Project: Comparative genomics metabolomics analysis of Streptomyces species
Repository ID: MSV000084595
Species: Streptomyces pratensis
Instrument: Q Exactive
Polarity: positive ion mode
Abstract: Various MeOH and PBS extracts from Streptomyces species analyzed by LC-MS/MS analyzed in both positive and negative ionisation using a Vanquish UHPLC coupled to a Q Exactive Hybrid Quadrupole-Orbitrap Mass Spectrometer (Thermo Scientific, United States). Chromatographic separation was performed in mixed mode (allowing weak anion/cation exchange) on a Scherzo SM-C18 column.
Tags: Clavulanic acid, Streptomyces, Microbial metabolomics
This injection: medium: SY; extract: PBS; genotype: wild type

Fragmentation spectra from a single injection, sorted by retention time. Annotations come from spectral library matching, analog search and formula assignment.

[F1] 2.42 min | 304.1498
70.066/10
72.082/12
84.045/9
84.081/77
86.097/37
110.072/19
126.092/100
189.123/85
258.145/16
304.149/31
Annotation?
Ion C12H22N3O6+, likely [M+H]+ of C12H21N3O6; structure open. (p = 0.99).
Annotated peaks: 70.066 C4H8N+; 72.082 C4H10N+; 84.045 C4H6NO+; 84.081 C5H10N+; 86.097 C5H12N+; 110.072 C5H8N3+; 126.092 C7H12NO+; 189.123 C8H17N2O3+; 258.145 C11H20N3O4+ (loss of CH2O2); 304.149 C12H22N3O6+ (precursor)

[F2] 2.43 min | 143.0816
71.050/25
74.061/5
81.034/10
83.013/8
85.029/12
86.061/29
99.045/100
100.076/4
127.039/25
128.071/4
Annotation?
The ion is C6H11N2O2+. (p = 0.97).
Annotated peaks: 71.050 C4H7O+ (loss of C2H4N2O); 74.061 C3H8NO+ (loss of C3H3NO); 81.034 C5H5O+ (loss of CH6N2O); 83.013 C4H3O2+ (loss of C2H8N2); 85.029 C4H5O2+ (loss of C2H6N2); 86.061 C4H8NO+ (loss of C2H3NO); 99.045 C5H7O2+ (loss of CH4N2); 100.076 C5H10NO+ (loss of HNCO)

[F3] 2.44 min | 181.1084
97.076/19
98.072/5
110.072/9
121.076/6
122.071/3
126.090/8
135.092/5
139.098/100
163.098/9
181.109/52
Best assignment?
Ion C8H13N4O+, likely [M+H]+ of C8H12N4O; structure open. (p = 0.97).
Annotated peaks: 97.076 C5H9N2+ (loss of C3H4N2O); 98.072 C4H8N3+ (loss of C4H5NO); 110.072 C5H8N3+ (loss of C3H5NO); 121.076 C7H9N2+ (loss of CH4N2O); 139.098 C6H11N4+ (loss of C2H2O); 163.098 C8H11N4+ (loss of H2O); 181.109 C8H13N4O+ (precursor)

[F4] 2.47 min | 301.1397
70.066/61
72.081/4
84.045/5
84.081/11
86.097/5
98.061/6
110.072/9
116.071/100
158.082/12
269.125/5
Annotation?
Ion C13H21N2O6+, likely [M+H]+ of C13H20N2O6; structure open. Likely class: Carboxylic acids and derivatives. (p = 0.96).
Annotated peaks: 70.066 C4H8N+; 72.081 C4H10N+; 84.045 C4H6NO+; 84.081 C5H10N+; 86.097 C5H12N+; 98.061 C5H8NO+; 116.071 C5H10NO2+; 158.082 C7H12NO3+
Candidates for C13H20N2O6 [M+H]+, with the chance of each: 0.07 CCC(C)C(NC(=O)C(=O)O)C(=O)N1CCCC1C(=O)O (in silico); 0.04 CC(C)CC(NC(=O)C(=O)O)C(=O)N1CCCC1C(=O)O (in silico); 0.89 other

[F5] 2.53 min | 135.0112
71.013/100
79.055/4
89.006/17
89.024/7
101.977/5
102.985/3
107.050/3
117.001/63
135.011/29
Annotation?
Ion C4H7O3S+, likely [M+H]+ of C4H6O3S; structure open. (p = 0.96).
Annotated peaks: 71.013 C3H3O2+ (loss of CH4OS); 89.006 C3H5OS+ (loss of CH2O2); 89.024 C3H5O3+ (loss of CH2S); 117.001 C4H5O2S+ (loss of H2O); 135.011 C4H7O3S+ (precursor)

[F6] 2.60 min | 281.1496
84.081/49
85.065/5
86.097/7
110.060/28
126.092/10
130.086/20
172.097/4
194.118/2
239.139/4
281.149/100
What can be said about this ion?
Ion C14H21N2O4+, likely [M+H]+ of C14H20N2O4; structure open. Likely class: Carboxylic acids and derivatives. (p = 0.95).
Annotated peaks: 84.081 C5H10N+; 85.065 C5H9O+; 86.097 C5H12N+; 110.060 C6H8NO+; 126.092 C7H12NO+; 130.086 C6H12NO2+; 172.097 C8H14NO3+; 194.118 C11H16NO2+ (loss of C3H5NO2); 239.139 C12H19N2O3+ (loss of C2H2O); 281.149 C14H21N2O4+ (precursor)
Candidates for C14H20N2O4 [M+H]+, with the chance of each: 0.11 CC(=O)NC(CCCCNc1ccc(O)cc1)C(=O)O (in silico); 0.89 other

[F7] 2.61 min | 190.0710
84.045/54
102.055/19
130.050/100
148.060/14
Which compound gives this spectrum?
Neutral formula C7H11NO5 ([M+H]+); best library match N-acetyl-dl-glutamic acid, SMILES CC(=O)NC(CCC(=O)O)C(=O)O. (Carboxylic acids and derivatives).
Annotated peaks: 84.045 C4H6NO+; 102.055 C4H8NO2+ (loss of C3H4O3); 130.050 C5H8NO3+ (loss of C2H4O2); 148.060 C5H10NO4+ (loss of C2H2O)

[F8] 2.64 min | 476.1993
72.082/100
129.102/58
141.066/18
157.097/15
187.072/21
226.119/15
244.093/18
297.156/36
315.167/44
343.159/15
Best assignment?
Ion C18H30N5O10+, likely [M+H]+ of C18H29N5O10; structure open. (p = 0.91).
Annotated peaks: 72.082 C4H10N+; 129.102 C6H13N2O+; 141.066 C6H9N2O2+; 157.097 C7H13N2O2+; 187.072 C7H11N2O4+; 226.119 C10H16N3O3+; 244.093 C9H14N3O5+

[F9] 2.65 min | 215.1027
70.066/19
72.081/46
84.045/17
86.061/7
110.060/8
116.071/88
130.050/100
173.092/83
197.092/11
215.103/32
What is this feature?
The ion is C9H15N2O4+. (p = 0.99).
Annotated peaks: 70.066 C4H8N+; 72.081 C4H10N+; 84.045 C4H6NO+; 86.061 C4H8NO+; 110.060 C6H8NO+; 116.071 C5H10NO2+ (loss of C4H5NO2); 130.050 C5H8NO3+ (loss of C4H7NO); 173.092 C7H13N2O3+ (loss of C2H2O); 197.092 C9H13N2O3+ (loss of H2O); 215.103 C9H15N2O4+ (precursor)

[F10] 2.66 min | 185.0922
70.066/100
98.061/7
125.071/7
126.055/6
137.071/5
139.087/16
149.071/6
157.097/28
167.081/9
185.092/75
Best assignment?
The ion is C8H13N2O3+. Likely class: Carboxylic acids and derivatives. (p = 1.00).
Annotated peaks: 70.066 C4H8N+; 98.061 C5H8NO+ (loss of C3H5NO2); 125.071 C6H9N2O+ (loss of C2H4O2); 126.055 C6H8NO2+ (loss of C2H5NO); 137.071 C7H9N2O+ (loss of CH4O2); 139.087 C7H11N2O+ (loss of CH2O2); 149.071 C8H9N2O+ (loss of 2 H2O); 157.097 C7H13N2O2+ (loss of CO); 167.081 C8H11N2O2+ (loss of H2O); 185.092 C8H13N2O3+ (precursor)
Candidates for C8H12N2O3 [M+H]+, with the chance of each: 0.47 O=C1NC(CO)C(=O)N2CCCC12; 0.53 other

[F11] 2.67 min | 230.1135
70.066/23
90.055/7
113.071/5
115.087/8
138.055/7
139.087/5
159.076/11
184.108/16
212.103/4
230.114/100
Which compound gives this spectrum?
The ion is C9H16N3O4+. Likely class: Carboxylic acids and derivatives. (p = 0.99).
Annotated peaks: 70.066 C4H8N+; 90.055 C3H8NO2+; 113.071 C5H9N2O+; 115.087 C5H11N2O+; 138.055 C7H8NO2+ (loss of C2H8N2O2); 139.087 C7H11N2O+ (loss of C2H5NO3); 159.076 C6H11N2O3+ (loss of C3H5NO); 184.108 C8H14N3O2+ (loss of CH2O2); 212.103 C9H14N3O3+ (loss of H2O); 230.114 C9H16N3O4+ (precursor)

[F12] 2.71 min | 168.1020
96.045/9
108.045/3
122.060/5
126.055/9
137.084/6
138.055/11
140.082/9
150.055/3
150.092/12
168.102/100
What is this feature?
The ion is C9H14NO2+. (p = 0.99).
Annotated peaks: 96.045 C5H6NO+ (loss of C4H8O); 108.045 C6H6NO+ (loss of C3H8O); 122.060 C7H8NO+ (loss of C2H6O); 126.055 C6H8NO2+ (loss of C3H6); 137.084 C8H11NO+•; 138.055 C7H8NO2+ (loss of C2H6); 150.092 C9H12NO+ (loss of H2O); 168.102 C9H14NO2+ (precursor)

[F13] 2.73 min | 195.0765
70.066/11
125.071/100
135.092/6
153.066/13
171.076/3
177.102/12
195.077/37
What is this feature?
The ion is C9H11N2O3+. (p = 1.00).
Annotated peaks: 70.066 C4H8N+; 125.071 C6H9N2O+ (loss of C3H2O2); 153.066 C7H9N2O2+ (loss of C2H2O); 195.077 C9H11N2O3+ (precursor)

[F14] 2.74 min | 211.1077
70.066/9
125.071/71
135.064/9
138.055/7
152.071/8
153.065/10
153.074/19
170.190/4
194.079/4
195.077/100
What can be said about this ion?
The ion is C10H15N2O3+. (p = 0.95).
Annotated peaks: 70.066 C4H8N+; 125.071 C6H9N2O+ (loss of C4H6O2); 138.055 C7H8NO2+ (loss of C3H7NO); 152.071 C8H10NO2+ (loss of C2H5NO); 195.077 C9H11N2O3+ (loss of CH4)

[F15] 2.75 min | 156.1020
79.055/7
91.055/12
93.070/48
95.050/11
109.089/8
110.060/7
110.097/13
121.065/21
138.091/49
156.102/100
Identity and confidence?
The ion is C8H14NO2+. (p = 0.99).
Annotated peaks: 79.055 C6H7+ (loss of C2H7NO2); 91.055 C7H7+ (loss of CH7NO2); 93.070 C7H9+ (loss of CH5NO2); 95.050 C6H7O+ (loss of C2H7NO); 110.060 C6H8NO+ (loss of C2H6O); 110.097 C7H12N+ (loss of CH2O2); 121.065 C8H9O+ (loss of H2O + NH3); 138.091 C8H12NO+ (loss of H2O); 156.102 C8H14NO2+ (precursor)

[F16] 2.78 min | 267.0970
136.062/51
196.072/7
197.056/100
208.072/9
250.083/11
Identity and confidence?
No confident match or formula.

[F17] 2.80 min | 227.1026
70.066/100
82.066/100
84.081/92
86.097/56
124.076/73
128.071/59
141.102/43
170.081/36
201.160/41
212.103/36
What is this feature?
The ion is C10H15N2O4+. (p = 0.99).
Annotated peaks: 70.066 C4H8N+; 82.066 C5H8N+; 84.081 C5H10N+; 86.097 C5H12N+; 124.076 C7H10NO+; 128.071 C6H10NO2+ (loss of C4H5NO2); 141.102 C7H13N2O+ (loss of C3H2O3); 170.081 C8H12NO3+ (loss of C2H3NO)

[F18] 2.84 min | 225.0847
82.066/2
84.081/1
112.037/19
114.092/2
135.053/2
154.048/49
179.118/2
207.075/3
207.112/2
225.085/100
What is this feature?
Ion C8H14N2NaO4+, likely [M+Na]+ of C8H14N2O4; structure open. Likely class: Carboxylic acids and derivatives. (p = 0.96).
Annotated peaks: 82.066 C5H8N+; 112.037 C3H7NNaO2+; 135.053 C5H8N2NaO+ (loss of C3H6O3); 154.048 C5H9NNaO3+ (loss of C3H5NO); 207.075 C8H12N2NaO3+ (loss of H2O); 225.085 C8H14N2NaO4+ (precursor)
Candidates for C8H14N2O4 [M+Na]+, with the chance of each: 0.06 Hydroxyprolyl-Alanine, CC(NC(=O)C1CC(O)CN1)C(=O)O; 0.06 2-[[(2S)-2-acetamidopropanoyl]amino]propanoic acid, CC(=O)NC(C)C(=O)NC(C)C(=O)O; 0.88 other

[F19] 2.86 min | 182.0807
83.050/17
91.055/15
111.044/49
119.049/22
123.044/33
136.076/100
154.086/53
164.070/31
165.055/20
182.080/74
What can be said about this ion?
Not annotated.

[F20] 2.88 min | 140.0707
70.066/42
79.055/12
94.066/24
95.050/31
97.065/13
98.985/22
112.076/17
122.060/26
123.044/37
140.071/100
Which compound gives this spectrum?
The ion is C7H10NO2+. (p = 1.00).
Annotated peaks: 70.066 C4H8N+ (loss of C3H2O2); 79.055 C6H7+ (loss of CH3NO2); 94.066 C6H8N+ (loss of CH2O2); 95.050 C6H7O+ (loss of CH3NO); 97.065 C6H9O+ (loss of HNCO); 112.076 C6H10NO+ (loss of CO); 122.060 C7H8NO+ (loss of H2O); 123.044 C7H7O2+ (loss of NH3); 140.071 C7H10NO2+ (precursor)
Candidates for C7H11NO3 [M+H-H2O]+, with the chance of each: 0.13 4-amino-5-oxohept-6-enoic acid, C=CC(=O)C(N)CCC(=O)O; 0.87 other

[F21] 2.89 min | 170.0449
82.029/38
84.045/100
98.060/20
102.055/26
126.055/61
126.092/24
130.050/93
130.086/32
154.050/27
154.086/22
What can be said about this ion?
The ion is C7H8NO4+. (p = 0.97).
Annotated peaks: 82.029 C4H4NO+ (loss of C3H4O3); 84.045 C4H6NO+ (loss of C3H2O3); 98.060 C5H8NO+ (loss of C2O3); 126.055 C6H8NO2+ (loss of CO2)

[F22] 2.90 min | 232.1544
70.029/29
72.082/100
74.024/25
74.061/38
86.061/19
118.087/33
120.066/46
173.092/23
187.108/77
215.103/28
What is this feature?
The ion is C11H22NO4+. Likely class: Carboxylic acids and derivatives. (p = 0.97).
Annotated peaks: 70.029 C3H4NO+; 72.082 C4H10N+; 74.024 C2H4NO2+; 74.061 C3H8NO+; 86.061 C4H8NO+; 118.087 C5H12NO2+; 120.066 C4H10NO3+

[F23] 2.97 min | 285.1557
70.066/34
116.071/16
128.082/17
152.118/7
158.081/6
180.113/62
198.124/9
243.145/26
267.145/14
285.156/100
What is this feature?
Ion C12H21N4O4+, likely [M+H]+ of C12H20N4O4; structure open. Likely class: Carboxylic acids and derivatives. (p = 0.79).
Annotated peaks: 70.066 C4H8N+; 116.071 C5H10NO2+; 128.082 C5H10N3O+; 152.118 C8H14N3+; 158.081 C7H12NO3+; 180.113 C9H14N3O+; 198.124 C9H16N3O2+ (loss of C3H5NO2); 243.145 C10H19N4O3+ (loss of C2H2O); 267.145 C12H19N4O3+ (loss of H2O); 285.156 C12H21N4O4+ (precursor)
Candidates for C12H20N4O4 [M+H]+, with the chance of each: 0.13 CC(=O)NC(CCCN=C1NC(=O)C(C)N1C)C(=O)O (in silico); 0.87 other

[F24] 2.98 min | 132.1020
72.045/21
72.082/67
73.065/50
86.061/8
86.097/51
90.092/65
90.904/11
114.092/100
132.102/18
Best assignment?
Ion C6H14NO2+, likely [M+H]+ of C6H13NO2; structure open. Likely class: Carboxylic acids and derivatives. (p = 0.97).
Annotated peaks: 72.045 C3H6NO+ (loss of C3H8O); 72.082 C4H10N+ (loss of C2H4O2); 73.065 C4H9O+ (loss of C2H5NO); 86.061 C4H8NO+ (loss of C2H6O); 86.097 C5H12N+ (loss of CH2O2); 90.092 C4H12NO+ (loss of C2H2O); 114.092 C6H12NO+ (loss of H2O); 132.102 C6H14NO2+ (precursor)
Candidates for C6H13NO2 [M+H]+, with the chance of each: 0.48 N-(4-hydroxybutyl)acetamide, CC(=O)NCCCCO; 0.52 other

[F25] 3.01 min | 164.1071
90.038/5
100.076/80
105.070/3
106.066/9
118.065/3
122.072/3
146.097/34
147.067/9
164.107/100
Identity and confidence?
Ion C10H14NO+, likely [M+H]+ of C10H13NO; structure open. (p = 0.86).
Annotated peaks: 100.076 C5H10NO+ (loss of C5H4); 106.066 C7H8N+ (loss of C3H6O); 146.097 C10H12N+ (loss of H2O); 164.107 C10H14NO+ (precursor)

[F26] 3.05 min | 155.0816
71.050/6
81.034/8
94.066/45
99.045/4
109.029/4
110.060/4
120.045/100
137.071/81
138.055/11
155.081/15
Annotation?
Ion C7H11N2O2+, likely [M+H]+ of C7H10N2O2; structure open. (p = 0.74).
Annotated peaks: 71.050 C4H7O+ (loss of C3H4N2O); 81.034 C5H5O+ (loss of C2H6N2O); 94.066 C6H8N+ (loss of CH3NO2); 120.045 C7H6NO+ (loss of H2O + NH3); 137.071 C7H9N2O+ (loss of H2O); 138.055 C7H8NO2+ (loss of NH3); 155.081 C7H11N2O2+ (precursor)

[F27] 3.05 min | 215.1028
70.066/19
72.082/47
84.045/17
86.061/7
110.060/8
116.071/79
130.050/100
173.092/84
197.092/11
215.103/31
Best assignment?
The ion is C9H15N2O4+. Likely class: Carboxylic acids and derivatives. (p = 0.99).
Annotated peaks: 70.066 C4H8N+; 72.082 C4H10N+; 84.045 C4H6NO+; 86.061 C4H8NO+; 110.060 C6H8NO+; 116.071 C5H10NO2+ (loss of C4H5NO2); 130.050 C5H8NO3+ (loss of C4H7NO); 173.092 C7H13N2O3+ (loss of C2H2O); 197.092 C9H13N2O3+ (loss of H2O); 215.103 C9H15N2O4+ (precursor)

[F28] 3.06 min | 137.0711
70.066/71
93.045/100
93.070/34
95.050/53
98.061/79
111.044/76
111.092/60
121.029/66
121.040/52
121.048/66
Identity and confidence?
The ion is C7H9N2O+. (p = 0.99).
Annotated peaks: 70.066 C4H8N+ (loss of C3HNO); 93.045 C5H5N2+ (loss of C2H4O); 95.050 C6H7O+ (loss of CH2N2); 98.061 C5H8NO+ (loss of C2HN); 121.040 C6H5N2O+ (loss of CH4)

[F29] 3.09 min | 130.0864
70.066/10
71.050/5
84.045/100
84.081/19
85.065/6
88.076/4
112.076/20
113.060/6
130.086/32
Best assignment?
The ion is C6H12NO2+. (p = 1.00).
Annotated peaks: 70.066 C4H8N+ (loss of C2H4O2); 71.050 C4H7O+ (loss of C2H5NO); 84.045 C4H6NO+ (loss of C2H6O); 84.081 C5H10N+ (loss of CH2O2); 85.065 C5H9O+ (loss of CH3NO); 88.076 C4H10NO+ (loss of C2H2O); 112.076 C6H10NO+ (loss of H2O); 113.060 C6H9O2+ (loss of NH3); 130.086 C6H12NO2+ (precursor)

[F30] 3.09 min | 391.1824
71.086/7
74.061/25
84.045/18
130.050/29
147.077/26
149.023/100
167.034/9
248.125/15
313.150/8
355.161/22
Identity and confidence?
Ion C15H27N4O8+, likely [M+H]+ of C15H26N4O8; structure open. (p = 0.98).
Annotated peaks: 71.086 C5H11+; 74.061 C3H8NO+; 84.045 C4H6NO+; 130.050 C5H8NO3+; 147.077 C5H11N2O3+; 149.023 C8H5O3+; 167.034 C8H7O4+; 248.125 C9H18N3O5+; 313.150 C13H21N4O5+ (loss of C2H6O3); 355.161 C15H23N4O6+ (loss of 2 H2O)
